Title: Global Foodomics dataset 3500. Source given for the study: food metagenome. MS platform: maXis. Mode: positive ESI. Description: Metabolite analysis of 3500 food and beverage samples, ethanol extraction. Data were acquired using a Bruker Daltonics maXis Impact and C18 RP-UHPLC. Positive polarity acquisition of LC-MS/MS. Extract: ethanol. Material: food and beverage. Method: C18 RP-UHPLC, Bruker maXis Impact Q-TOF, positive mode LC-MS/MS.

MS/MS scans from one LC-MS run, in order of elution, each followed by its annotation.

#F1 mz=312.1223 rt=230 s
145.028   100 C9H5O2+
177.055   95 C10H9O3+ feruloyl acylium
117.034   27 C8H5O+
149.058   21
146.030   7
89.039   6 C7H5+
178.063   6
175.120   5
121.067   5
147.038   5
Interpretation: N-trans-Feruloyloctopamine, C18H19NO5, [M+H-H2O]+, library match (level 2). SMILES COc1cc(C=CC(=O)NCC(O)c2ccc(O)cc2)ccc1O. Compound class: Cinnamic acids and derivatives.

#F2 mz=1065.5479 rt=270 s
273.221   100 C19H29O+
1065.548   72 C51H85O23+ (precursor)
255.210   65 C19H27+
417.335   61
163.060   58 C6H11O5+
145.050   51 C6H9O4+
903.492   30
325.113   26 C12H21O10+
435.274   25 C25H39O6+
274.224   22
579.389   20
418.338   19
399.327   17 C27H43O2+
256.214   16
904.499   14
127.039   14 C6H7O3+
167.107   12 C10H15O2+
580.392   9
436.277   8
85.030   7 C4H5O2+
161.133   7 C12H17+
115.076   6 C6H11O2+
289.090   6
285.259   6 C21H33+
97.028   6 C5H5O2+
741.446   5 C39H65O13+
400.329   5
164.063   5
419.347   4
905.497   4
326.117   4
597.332   4
415.324   4
381.313   4
759.374   3
91.040   3
Interpretation: [M+H-H2O]+ of C51H86O24: Tomatoside A, CC(CCC1(O)OC2CC3C4CCC5CC(OC6OC(CO)C(OC7OC(CO)C(O)C(O)C7OC7OC(CO)C(O)C(O)C7O)C(O)C6O)CCC5(C)C4CCC3(C)C2C1C)COC1OC(CO)C(O)C(O)C1O, or an isomer much like it. Class: Steroids and steroid derivatives.

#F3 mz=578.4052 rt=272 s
578.405   100 C33H56NO7+ (precursor)
255.211   13 C19H27+
560.394   8 C33H54NO6+ (loss of H2O)
161.133   4 C12H17+
435.274   4 C25H39O6+
561.397   3
256.214   3
273.221   2 C19H29O+
114.091   2 C6H12NO+
147.117   2 C11H15+
436.278   1
126.128   1 C8H16N+
159.117   1 C12H15+
145.101   1 C11H13+
562.398   1
91.040   1 C3H7O3+
173.133   1 C13H17+
124.112   1 C8H14N+
Interpretation: Composition C33H56NO7+; not identified further. Class: Steroids and steroid derivatives.

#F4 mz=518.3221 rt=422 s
459.248   100 C21H41NaO7P+ (loss of C3H9N)
184.074   82
460.250   30
104.108   28 C5H14NO+
313.274   20 C19H37O3+
146.982   16 C2H5NaO4P+
518.321   12 C24H50NNaO7P+ (precursor)
339.288   10 C19H40NaO3+
265.254   9 C18H33O+
515.371   8
86.098   6
125.000   6
247.244   4 C18H31+
314.276   4
516.374   4
415.218   3
95.087   3
109.103   3
135.118   3
449.198   2
Interpretation: Composition C24H50NNaO7P+; not identified further. Class: Glycerophospholipids.

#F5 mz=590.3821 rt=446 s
184.073   100 C5H15NO4P+
590.383   37 C30H57NO8P+ (precursor)
104.107   18 C5H14NO+
572.375   7 C30H55NO7P+ (loss of H2O)
185.079   7
125.000   7 C2H6O4P+
258.111   5 C8H21NO6P+
573.370   5
333.280   4
587.547   3
407.318   3
86.100   3
105.109   2
Interpretation: C30H57NO8P+; most likely C30H56NO8P as [M+H]+. No structure assigned. Class: Glycerophospholipids.
Ranked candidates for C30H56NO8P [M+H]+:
CCCCCc1oc(CCCCCCCCCCC(=O)OCC(O)COP(=O)([O-])OCC[N+](C)(C)C)c(C)c1C (in silico) (0.13)
CCCCCc1oc(CCCCCCCCCCC(=O)OC(CO)COP(=O)([O-])OCC[N+](C)(C)C)c(C)c1C (in silico) (0.07)
none of these (0.80)

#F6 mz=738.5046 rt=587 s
164.009   100 C2H8NNaO4P+
597.485   98 C37H66NaO4+
738.504   85 C39H74NNaO8P+ (precursor)
575.503   60
695.460   53
598.488   45
120.967   43
696.465   33
576.507   26
599.501   14 C37H68NaO4+
306.277   12 C18H37NNaO+
439.224   12 C21H37NaO6P+
601.528   9
433.236   7 C21H38O7P+
615.498   7 C37H68NaO5+
577.508   6
697.471   5
145.998   5 C2H6NNaO3P+
415.225   5
337.275   4 C21H37O3+
239.234   4
307.280   4
182.020   4
165.011   3
595.480   3
263.242   3
440.223   3
735.560   2
338.279   2
600.510   2
461.201   2
95.086   2
138.975   2
616.508   2
698.461   2
Interpretation: C39H74NNaO8P+; most likely C39H74NO8P as [M+Na]+. No structure assigned. Class: Glycerophospholipids.

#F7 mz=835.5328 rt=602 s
575.505   100 C37H67O4+
576.507   48
577.514   11
263.236   7
313.274   6 C19H37O3+
239.237   5 C16H31O+
95.087   4
109.100   3
137.131   3
573.483   3
123.117   3
245.226   2
337.276   2
240.242   2
149.127   2
Interpretation: C43H80O13P+; most likely C43H79O13P as [M+H]+. No structure assigned. Class: Glycerophospholipids.

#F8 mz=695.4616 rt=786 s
597.488   100 C37H66NaO4+ (loss of H3PO4)
575.504   75 C35H68NaO4+
576.507   45
573.487   45 C35H66NaO4+
695.467   43 C37H69NaO8P+ (precursor)
598.490   42
120.965   18
599.495   13
595.473   11
263.241   10
574.492   10
239.235   8
596.480   8
226.952   8
693.469   7
433.225   6
577.509   6
123.116   5
219.253   5
109.101   5 C8H13+
261.220   5 C16H30NaO+
200.949   5
Interpretation: C37H69NaO8P+; most likely C37H69O8P as [M+Na]+. No structure assigned. Class: Glycerophospholipids.
